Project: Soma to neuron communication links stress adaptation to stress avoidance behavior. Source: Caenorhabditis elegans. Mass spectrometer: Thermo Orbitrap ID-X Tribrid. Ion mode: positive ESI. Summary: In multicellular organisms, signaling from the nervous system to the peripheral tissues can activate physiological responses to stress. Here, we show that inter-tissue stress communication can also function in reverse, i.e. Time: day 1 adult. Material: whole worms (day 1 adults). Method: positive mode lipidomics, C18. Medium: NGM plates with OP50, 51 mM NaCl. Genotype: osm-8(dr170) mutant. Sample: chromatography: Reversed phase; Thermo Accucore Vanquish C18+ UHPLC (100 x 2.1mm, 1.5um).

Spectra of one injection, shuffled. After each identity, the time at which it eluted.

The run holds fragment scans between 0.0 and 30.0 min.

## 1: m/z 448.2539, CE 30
339.0968 169
246.9075 178
118.1226 212 C6H16NO+
113.0594 999 C6H9O2+
102.1273 229 C6H16N+
88.1122 398 C5H14N+
66.9217 155
60.0808 538 C3H10N+
Which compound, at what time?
The ion is C21H38NO9+. This ion alone may not settle the call. Confidence 0.92. RT 0.7 min.

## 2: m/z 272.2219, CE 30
272.2218 265 precursor
254.2123 218
254.1777 89
196.1701 169 C12H22NO+
195.1389 93
178.1592 155 C12H20N+
167.1424 145 C11H19O+
167.1071 189
166.1593 149 C11H20N+
140.1434 108 C9H18N+
123.1164 562 C9H15+
111.0438 149 C6H7O2+
102.0916 87 C5H12NO+
88.0756 125 C4H10NO+
81.0696 82 C6H9+
65.9509 80
60.0806 102 C3H10N+
58.0651 999 C3H8N+
Annotation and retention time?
The ion is C15H30NO3+. Confidence 0.99. RT 0.8 min.

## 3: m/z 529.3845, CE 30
529.3845 999 precursor
429.2984 43 C27H41O4+
413.2116 24
389.2640 30 C19H37N2O6+
346.2242 42
184.1697 179 C11H22NO+
146.1178 135 C7H16NO2+
123.1163 32 C9H15+
119.0852 24 C9H11+
116.0814 51
115.1224 60 C6H15N2+
115.0863 56 C5H11N2O+
114.0911 66 C6H12NO+
102.0911 285 C5H12NO+
66.9305 25
What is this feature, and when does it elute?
The ion is C28H53N2O7+. Confidence 0.97. RT 0.8 min.

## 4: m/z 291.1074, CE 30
159.0650 999 C7H11O4+
115.0395 44 C5H7O3+
99.0439 285 C5H7O2+
What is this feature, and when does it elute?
C12H19O8+; most likely C12H18O8 as [M+H]+. No structure assigned. Confidence 0.94. RT 0.7 min.

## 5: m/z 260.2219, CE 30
260.2217 999 precursor
242.2117 330 C14H28NO2+
203.0638 121
183.1374 93 C11H19O2+
154.1591 453 C10H20N+
153.1263 127
137.1322 121 C10H17+
123.1168 129 C9H15+
115.0763 91
90.0906 98 C4H12NO+
88.0756 205 C4H10NO+
59.0491 482 C3H7O+
What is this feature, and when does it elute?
C14H30NO3+; most likely C14H29NO3 as [M+H]+. No structure assigned. Confidence 0.72. RT 0.9 min.

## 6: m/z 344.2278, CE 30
327.2023 233
197.0546 110
193.8013 111
177.1131 204
165.8201 104
133.0856 999 C6H13O3+
112.9308 99
102.1276 119
89.0595 862 C4H9O2+
88.1119 387
60.0807 423
Annotation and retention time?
The ion is C14H34NO8+. Class: Organooxygen compounds. Confidence 1.00. RT 0.7 min.

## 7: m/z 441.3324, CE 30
441.3320 999 precursor
341.2433 97 C18H33N2O4+
302.1946 14
301.2119 22 C15H29N2O4+
258.1696 32 C13H24NO4+
184.1693 91 C11H22NO+
140.1431 188 C9H18N+
128.1066 22 C7H14NO+
123.1166 45 C9H15+
119.0853 125 C9H11+
102.0911 450 C5H12NO+
58.0649 30 C3H8N+
Identity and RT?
The ion is C24H45N2O5+. Class: Piperidines. Confidence 0.99. RT 0.7 min.

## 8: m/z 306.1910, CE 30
289.0933 248
200.9247 89
189.0756 999 C8H13O5+
187.9272 87
184.0763 87
156.8736 93
145.0488 399 C6H9O4+
115.0754 96 C6H11O2+
113.0594 226 C6H9O2+
99.0439 162 C5H7O2+
97.0647 89 C6H9O+
Identity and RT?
The ion is C14H28NO6+. Confidence 0.93. RT 0.7 min.

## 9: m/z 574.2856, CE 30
574.2880 286 precursor
363.7678 57
360.1653 771 C16H26NO8+
255.9510 51
242.1386 70 C12H20NO4+
216.1227 999 C10H18NO4+
184.0739 121
176.0912 95 C7H14NO4+
159.0649 480 C7H11O4+
157.1525 52
123.1171 395 C9H15+
119.0854 216 C9H11+
118.1231 54 C6H16NO+
115.0385 63 C5H7O3+
102.1278 128 C6H16N+
102.0910 57 C5H12NO+
96.1169 52
81.0701 72 C6H9+
Annotation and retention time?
Ion formula probably C27H44NO12+. Confidence 0.78. RT 0.7 min.

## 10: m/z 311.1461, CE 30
311.1470 999 precursor
284.0637 492
123.0799 480 C8H11O+
123.0416 743 C5H8NaO2+
109.1012 826 C8H13+
57.0876 414
55.9149 481
Annotation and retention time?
The ion is C14H24NaO6+. This ion alone may not settle the call. Confidence 0.96. RT 0.1 min.

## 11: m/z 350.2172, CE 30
131.0699 489 C6H11O3+
125.0599 305 C7H9O2+
123.0802 790 C8H11O+
121.1011 268 C9H13+
115.0749 670 C6H11O2+
113.0593 688 C6H9O2+
111.0800 469 C7H11O+
109.0644 272 C7H9O+
101.0595 919 C5H9O2+
99.0804 320 C6H11O+
99.0438 920 C5H7O2+
97.0646 999 C6H9O+
95.0853 401 C7H11+
88.1120 263
85.0649 266 C5H9O+
59.0489 337 C3H7O+
57.0334 353 C3H5O+
55.0542 307 C4H7+
Identity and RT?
The ion is C16H32NO7+. Confidence 1.00. RT 0.6 min.

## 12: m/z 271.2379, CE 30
271.2391 216 precursor
140.1432 179 C9H18N+
133.0495 41
130.1224 36
123.1167 396 C9H15+
115.0389 49
104.9921 41
102.0912 164 C5H12NO+
84.0809 65 C5H10N+
81.0697 38
58.0651 999 C3H8N+
Which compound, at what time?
C15H31N2O2+; most likely C15H30N2O2 as [M+H]+. No structure assigned. Confidence 0.89. RT 0.7 min.

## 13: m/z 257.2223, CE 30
257.2227 580 precursor
240.1970 50
199.1828 44
198.1232 54
182.1538 67 C11H20NO+
169.1331 82 C9H17N2O+
157.1332 999 C8H17N2O+
142.1226 50 C8H16NO+
123.1166 76 C9H15+
116.1072 72 C6H14NO+
116.0702 142 C5H10NO2+
114.0915 237 C6H12NO+
112.0754 273 C6H10NO+
102.0914 38
100.1127 43 C6H14N+
70.0652 110 C4H8N+
57.0555 38
Which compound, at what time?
The ion is C14H29N2O2+. Confidence 0.91. RT 0.7 min.

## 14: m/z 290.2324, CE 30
290.2336 951 precursor
169.0866 158
159.0653 396 C7H11O4+
146.1178 234 C7H16NO2+
114.0912 999 C6H12NO+
102.1276 114 C6H16N+
102.0912 318 C5H12NO+
99.0442 161 C5H7O2+
75.0902 114
60.0807 279 C3H10N+
Identity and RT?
The ion is C15H32NO4+. This ion alone may not settle the call. Confidence 0.91. RT 0.7 min.

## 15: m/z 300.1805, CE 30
283.1756 473
177.1119 272 C8H17O4+
136.0615 141
133.0859 859 C6H13O3+
123.1166 141 C9H15+
111.8869 129
89.0593 999 C4H9O2+
69.8773 134
50.9504 116
Which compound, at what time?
The ion is C15H26NO5+. Confidence 0.99. RT 0.7 min.

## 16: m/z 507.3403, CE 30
507.3416 501 precursor
458.6783 43
337.7994 41
324.1794 80 C17H26NO5+
296.9111 36
293.1590 37
236.1028 59
184.1694 999 C11H22NO+
128.1075 53 C7H14NO+
65.9633 41
Annotation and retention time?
C26H48N2NaO6+; most likely C26H48N2O6 as [M+Na]+. No structure assigned. This ion alone may not settle the call. Confidence 0.92. RT 0.8 min.

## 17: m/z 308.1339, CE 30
159.0650 999 C7H11O4+
115.0389 43 C5H7O3+
99.0438 61 C5H7O2+
Identity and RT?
C12H22NO8+; most likely C12H18O8 as [M+NH4]+. No structure assigned. Confidence 0.99. RT 0.7 min.
Structure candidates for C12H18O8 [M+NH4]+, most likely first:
  2,3-diacetyloxypropyl 2-acetyloxypropanoate, CC(=O)OCC(COC(=O)C(C)OC(C)=O)OC(C)=O, p=11%
  2-(3-acetyloxypropanoyloxy)ethyl 3-acetyloxypropanoate, CC(=O)OCCC(=O)OCCOC(=O)CCOC(C)=O, p=8%
  CC(=O)OCC(COC(C)=O)OC(=O)C(C)OC(C)=O (in silico), p=3%
  5-(1,3-diacetyloxypropan-2-yloxy)-5-oxopentanoic acid, CC(=O)OCC(COC(C)=O)OC(=O)CCCC(=O)O, p=3%
  other, p=75%

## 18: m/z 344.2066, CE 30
195.8076 314
133.0858 357 C6H13O3+
89.0599 520 C4H9O2+
88.1121 999 C5H14N+
Annotation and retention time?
The ion is C17H30NO6+. Confidence 0.90. RT 0.6 min.

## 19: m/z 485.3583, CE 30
485.3582 999 precursor
385.2696 61 C20H37N2O5+
345.2370 14
302.1961 131 C15H28NO5+
202.1071 17 C9H16NO4+
184.1694 267 C11H22NO+
128.1070 27 C7H14NO+
123.1165 28 C9H15+
102.0911 428 C5H12NO+
53.9288 53
Which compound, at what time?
The ion is C26H49N2O6+. Class: Piperidines. Confidence 1.00. RT 0.8 min.
